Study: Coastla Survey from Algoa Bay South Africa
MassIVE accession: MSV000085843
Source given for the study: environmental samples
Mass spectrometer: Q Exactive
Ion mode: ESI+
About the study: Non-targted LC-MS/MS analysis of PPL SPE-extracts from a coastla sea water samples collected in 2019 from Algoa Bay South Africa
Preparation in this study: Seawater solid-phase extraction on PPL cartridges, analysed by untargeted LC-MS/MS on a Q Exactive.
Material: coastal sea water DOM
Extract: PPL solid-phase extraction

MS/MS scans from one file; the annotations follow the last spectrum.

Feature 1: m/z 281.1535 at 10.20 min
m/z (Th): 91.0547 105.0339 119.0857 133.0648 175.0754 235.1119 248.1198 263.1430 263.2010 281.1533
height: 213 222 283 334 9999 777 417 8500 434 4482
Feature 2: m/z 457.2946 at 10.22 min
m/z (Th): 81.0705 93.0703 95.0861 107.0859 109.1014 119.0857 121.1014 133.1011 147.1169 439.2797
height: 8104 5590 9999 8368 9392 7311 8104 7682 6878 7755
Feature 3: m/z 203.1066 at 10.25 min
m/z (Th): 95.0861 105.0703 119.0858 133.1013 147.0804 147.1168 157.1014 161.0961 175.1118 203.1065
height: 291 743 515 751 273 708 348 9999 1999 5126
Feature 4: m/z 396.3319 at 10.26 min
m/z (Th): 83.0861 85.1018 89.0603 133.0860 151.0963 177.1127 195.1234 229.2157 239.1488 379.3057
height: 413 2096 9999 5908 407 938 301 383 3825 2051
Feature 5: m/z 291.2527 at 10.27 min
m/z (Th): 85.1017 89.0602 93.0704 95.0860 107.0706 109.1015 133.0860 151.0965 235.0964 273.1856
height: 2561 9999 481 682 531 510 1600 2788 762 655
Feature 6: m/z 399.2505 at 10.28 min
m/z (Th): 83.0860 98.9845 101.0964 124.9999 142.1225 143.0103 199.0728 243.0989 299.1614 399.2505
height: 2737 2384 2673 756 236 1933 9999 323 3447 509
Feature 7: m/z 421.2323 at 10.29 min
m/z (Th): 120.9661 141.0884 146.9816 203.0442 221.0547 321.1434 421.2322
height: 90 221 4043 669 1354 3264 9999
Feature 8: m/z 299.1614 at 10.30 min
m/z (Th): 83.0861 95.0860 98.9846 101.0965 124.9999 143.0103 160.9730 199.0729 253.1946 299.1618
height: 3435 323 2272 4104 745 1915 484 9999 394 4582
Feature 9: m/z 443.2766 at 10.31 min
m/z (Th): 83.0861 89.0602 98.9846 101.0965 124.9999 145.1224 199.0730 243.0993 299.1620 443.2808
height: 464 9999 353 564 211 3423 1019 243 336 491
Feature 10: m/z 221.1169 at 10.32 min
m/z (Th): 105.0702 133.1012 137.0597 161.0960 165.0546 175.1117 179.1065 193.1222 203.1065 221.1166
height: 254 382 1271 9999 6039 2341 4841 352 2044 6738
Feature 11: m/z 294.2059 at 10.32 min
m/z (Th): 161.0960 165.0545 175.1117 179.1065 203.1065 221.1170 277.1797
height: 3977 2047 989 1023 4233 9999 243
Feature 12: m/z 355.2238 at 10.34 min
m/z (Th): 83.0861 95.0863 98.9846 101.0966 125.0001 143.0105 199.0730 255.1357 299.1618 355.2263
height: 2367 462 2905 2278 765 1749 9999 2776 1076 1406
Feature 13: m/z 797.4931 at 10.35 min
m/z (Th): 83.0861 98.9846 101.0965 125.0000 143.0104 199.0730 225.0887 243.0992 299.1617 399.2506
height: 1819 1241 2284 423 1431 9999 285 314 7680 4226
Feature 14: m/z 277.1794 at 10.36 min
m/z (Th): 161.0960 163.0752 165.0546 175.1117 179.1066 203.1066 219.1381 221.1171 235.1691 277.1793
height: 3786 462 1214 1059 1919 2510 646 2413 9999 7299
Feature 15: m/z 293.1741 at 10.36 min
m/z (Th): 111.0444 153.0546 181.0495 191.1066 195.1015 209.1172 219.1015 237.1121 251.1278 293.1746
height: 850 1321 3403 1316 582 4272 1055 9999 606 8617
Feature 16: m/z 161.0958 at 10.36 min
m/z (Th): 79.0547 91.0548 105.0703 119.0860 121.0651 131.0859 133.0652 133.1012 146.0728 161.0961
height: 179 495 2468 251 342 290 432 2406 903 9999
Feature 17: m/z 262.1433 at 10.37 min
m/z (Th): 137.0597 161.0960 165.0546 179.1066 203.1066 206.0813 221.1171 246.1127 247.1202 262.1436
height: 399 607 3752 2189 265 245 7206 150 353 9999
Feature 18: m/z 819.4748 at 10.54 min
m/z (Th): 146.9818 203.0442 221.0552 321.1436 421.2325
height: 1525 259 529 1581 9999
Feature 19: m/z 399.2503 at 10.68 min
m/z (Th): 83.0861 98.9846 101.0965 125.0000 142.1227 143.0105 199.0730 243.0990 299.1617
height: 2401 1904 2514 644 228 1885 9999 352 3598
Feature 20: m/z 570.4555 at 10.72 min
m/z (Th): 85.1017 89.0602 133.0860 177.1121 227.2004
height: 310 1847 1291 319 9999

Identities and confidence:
1 (281.1535): Ion C19H21O2+, likely [M+H]+ of C19H20O2; structure open.
Peak assignments: 281.1533: C19H21O2+ (precursor); 263.1430: C19H19O+; 235.1119: C17H15O+; 175.0754: C11H11O2+
2 (457.2946): The ion is C28H41O5+.
Structure candidates, most likely first: Ambruticin, CCC1OC(C(C)=CC(C)C=CC2C(C)C2C=CC2OC(CC(=O)O)CC(O)C2O)CC=C1C as [M+H-H2O]+ 0.12; CC(=O)OC1CC2C(C)(CCC3C(C)(C)CCCC32C=O)C2CC=C(C(C)=O)C(C=O)C12C as [M+H]+ 0.03; Isobongkrekic acid, COC(CC=CC=CCCC=CCC(C)C=CC(=CC(=O)O)CC(=O)O)C(C)=CC=C(C)C as [M+H]+ 0.03; other 0.82
Peak assignments: 147.1169: C11H15+; 119.0857: C9H11+; 109.1014: C8H13+; 107.0859: C8H11+; 95.0861: C7H11+; 93.0703: C7H9+; 81.0705: C6H9+
3 (203.1066): The ion is C13H15O2+. Confidence 1.00.
Peak assignments: 203.1065: C13H15O2+ (precursor); 175.1118: C12H15O+; 161.0961: C11H13O+; 147.1168: C11H15+; 119.0858: C9H11+; 105.0703: C8H9+
4 (396.3319): Ion C20H46NO6+, likely [M+NH4]+ of C20H42O6; structure open. Class: Organooxygen compounds.
Structure candidates for C20H42O6 [M+NH4]+, most likely first: 2-[2-[2-[2-(2-decoxyethoxy)ethoxy]ethoxy]ethoxy]ethanol, CCCCCCCCCCOCCOCCOCCOCCOCCO 0.52; CCCCC(C)CCCCOCCOCCOCCOCCOCCO 0.06; CCCCCCC(C)CCOCCOCCOCCOCCOCCO 0.05; CC(C)CCCCCCCOCCOCCOCCOCCOCCO 0.04; CCCCCC(C)CCCOCCOCCOCCOCCOCCO 0.04; other 0.29
Peak assignments: 379.3057: C20H43O6+; 239.1488: C10H23O6+; 177.1127: C8H17O4+; 151.0963: C6H15O4+; 89.0603: C4H9O2+; 85.1018: C6H13+; 83.0861: C6H11+
5 (291.2527): Ion C16H35O4+, likely [M+H]+ of C16H34O4; structure open. Class: Organooxygen compounds.
Structure candidates for C16H34O4 [M+H]+, most likely first: 2-[2-(2-decoxyethoxy)ethoxy]ethanol, CCCCCCCCCCOCCOCCOCCO 0.30; 2-[2-[2-(8-methylnonoxy)ethoxy]ethoxy]ethanol, CC(C)CCCCCCCOCCOCCOCCO 0.16; 2-[2-[2-(7-methylnonoxy)ethoxy]ethoxy]ethanol, CCC(C)CCCCCCOCCOCCOCCO 0.06; 2-[2-[2-(3-methylnonoxy)ethoxy]ethoxy]ethanol, CCCCCCC(C)CCOCCOCCOCCO 0.06; other 0.42
Peak assignments: 151.0965: C6H15O4+; 109.1015: C8H13+; 107.0706: C4H11O3+; 95.0860: C7H11+; 93.0704: C7H9+; 85.1017: C6H13+
6 (399.2505): The ion is C18H40O7P+. Class: Organic phosphoric acids and derivatives.
Peak assignments: 399.2505: C18H40O7P+ (precursor); 199.0728: C6H16O5P+; 143.0103: C2H8O5P+; 124.9999: C2H6O4P+; 101.0964: C6H13O+; 98.9845: H4O4P+; 83.0860: C6H11+
7 (421.2323): The ion is C18H39NaO7P+.
Peak assignments: 421.2322: C18H39NaO7P+ (precursor); 221.0547: C6H15NaO5P+; 203.0442: C6H13NaO4P+; 146.9816: C2H5NaO4P+; 141.0884: C6H14NaO2+
8 (299.1614): Formula C12H27O6P, ion [M+H]+. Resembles Bis(2-butoxyethyl) hydrogen phosphate (O(CCCC)CCOP(=O)(O)OCCOCCCC) but not peak for peak; possibly an isomer. May be an in-source fragment of 6.
Peak assignments: 299.1618: C12H28O6P+ (precursor); 199.0729: C6H16O5P+; 143.0103: C2H8O5P+; 101.0965: C6H13O+; 98.9846: H4O4P+; 83.0861: C6H11+
9 (443.2766): Ion C20H44O8P+, likely [M+H]+ of C20H43O8P; structure open. Class: Organic phosphoric acids and derivatives.
Structure candidates for C20H43O8P [M+H]+, most likely first: CCCCOCCOCCOP(=O)(OCCOCCCC)OCCOCCCC (in silico) 0.09; CCCCOCCOCCOP(=O)(OCCCC)OCCOCCOCCCC (in silico) 0.08; other 0.83
Peak assignments: 443.2808: C20H44O8P+ (precursor); 199.0730: C6H16O5P+; 145.1224: C8H17O2+; 101.0965: C6H13O+; 89.0602: C4H9O2+; 83.0861: C6H11+
10 (221.1169): The ion is C13H17O3+.
Peak assignments: 221.1166: C13H17O3+ (precursor); 203.1065: C13H15O2+; 179.1065: C11H15O2+; 175.1117: C12H15O+; 165.0546: C9H9O3+; 161.0960: C11H13O+; 137.0597: C8H9O2+
11 (294.2059): The ion is C17H28NO3+. Class: Benzene and substituted derivatives. Confidence 1.00.
Peak assignments: 221.1170: C13H17O3+; 179.1065: C11H15O2+; 175.1117: C12H15O+; 165.0545: C9H9O3+; 161.0960: C11H13O+
12 (355.2238): Ion C16H36O6P+, likely [M+H]+ of C16H35O6P; structure open. Class: Organic phosphoric acids and derivatives.
Structure candidates for C16H35O6P [M+H]+, most likely first: CCCCOCCOP(=O)(OCCCC)OCCOCCCC (in silico) 0.22; other 0.78
Peak assignments: 355.2263: C16H36O6P+ (precursor); 299.1618: C12H28O6P+; 255.1357: C10H24O5P+; 199.0730: C6H16O5P+; 143.0105: C2H8O5P+; 125.0001: C2H6O4P+; 101.0966: C6H13O+; 98.9846: H4O4P+; 95.0863: C7H11+; 83.0861: C6H11+
13 (797.4931): The ion is C36H79O14P2+. Class: Organic phosphoric acids and derivatives. Confidence 0.93.
Structure candidates for C18H39O7P [2M+H]+, most likely first: Tri(butoxyethyl)phosphate, CCCCOCCOP(=O)(OCCOCCCC)OCCOCCCC 0.30; other 0.70
Peak assignments: 399.2506: C18H40O7P+; 299.1617: C12H28O6P+; 199.0730: C6H16O5P+; 143.0104: C2H8O5P+; 125.0000: C2H6O4P+; 101.0965: C6H13O+; 98.9846: H4O4P+; 83.0861: C6H11+
14 (277.1794): The ion is C17H25O3+.
Structure candidates for C17H24O3 [M+H]+, most likely first: CC(=O)OC=C1C=C(C(C)(C)C)C(=O)C(C(C)(C)C)=C1 0.26; (3,6-ditert-butyl-2-formylphenyl) acetate, CC(=O)Oc1c(C(C)(C)C)ccc(C(C)(C)C)c1C=O 0.03; other 0.71
Peak assignments: 277.1793: C17H25O3+ (precursor); 235.1691: C15H23O2+; 221.1171: C13H17O3+; 219.1381: C14H19O2+; 203.1066: C13H15O2+; 179.1066: C11H15O2+; 175.1117: C12H15O+; 165.0546: C9H9O3+; 163.0752: C10H11O2+; 161.0960: C11H13O+
15 (293.1741): The ion is C17H25O4+.
Peak assignments: 293.1746: C17H25O4+ (precursor); 251.1278: C14H19O4+; 237.1121: C13H17O4+; 219.1015: C13H15O3+; 209.1172: C12H17O3+; 195.1015: C11H15O3+; 191.1066: C12H15O2+; 181.0495: C9H9O4+; 153.0546: C8H9O3+; 111.0444: C6H7O2+
16 (161.0958): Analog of 4-Phenyl-3-buten-2-one (CC(=O)C=Cc1ccccc1); mass difference +14.0157, +CH2. Formula C11H12O, [M+H]+. Probably one more CH2 (methylated form or homolog); the site is not known. The formula is firmer than the structure. May be an in-source fragment of 10.
Peak assignments: 161.0961: C11H13O+ (precursor); 146.0728: C10H10O+•; 131.0859: C10H11+; 121.0651: C8H9O+; 119.0860: C9H11+; 105.0703: C8H9+; 91.0548: C7H7+; 79.0547: C6H7+
17 (262.1433): The ion is C15H20NO3+. Confidence 0.99.
Peak assignments: 262.1436: C15H20NO3+ (precursor); 221.1171: C13H17O3+; 179.1066: C11H15O2+; 165.0546: C9H9O3+; 161.0960: C11H13O+; 137.0597: C8H9O2+
18 (819.4748): The ion is C36H78NaO14P2+. Class: Organic phosphoric acids and derivatives. Confidence 0.99.
Peak assignments: 421.2325: C18H39NaO7P+; 321.1436: C12H27NaO6P+; 221.0552: C6H15NaO5P+
19 (399.2503): Putatively Tri(butoxyethyl)phosphate (C18H39O7P, [M+H]+): CCCCOCCOP(=O)(OCCOCCCC)OCCOCCCC. Class: Organic acids and derivatives / Organic phosphoric acids and derivatives.
Peak assignments: 299.1617: C12H28O6P+ (piece *OP(=O)(OCCOCCCC)OCCOCCCC); 243.0990: C8H20O6P+; 199.0730: C6H16O5P+; 143.0105: C2H8O5P+; 125.0000: C2H6O4P+; 101.0965: C6H13O+ (piece *CCOCCCC); 98.9846: H4O4P+; 83.0861: C6H11+
20 (570.4555): Ion C29H64NO9+, likely [M+NH4]+ of C29H60O9; structure open.
Structure candidates for C29H60O9 [M+NH4]+, most likely first: CCCCCCCCCCCCCOCCOCCOCCOCCOCCOCCOCCOCCO 0.26; CC(C)CCCCCCCCCCOCCOCCOCCOCCOCCOCCOCCOCCO 0.06; CCCCCCCCCCOCCOCCOCCOCCOCCOCCOCCOCCOC(C)C 0.05; CCCCCCCCCCCOCCOCCOCCOCCOCCOCCOCCOCCOCC (in silico) 0.03; other 0.60
Peak assignments: 227.2004: C14H27O2+; 89.0602: C4H9O2+
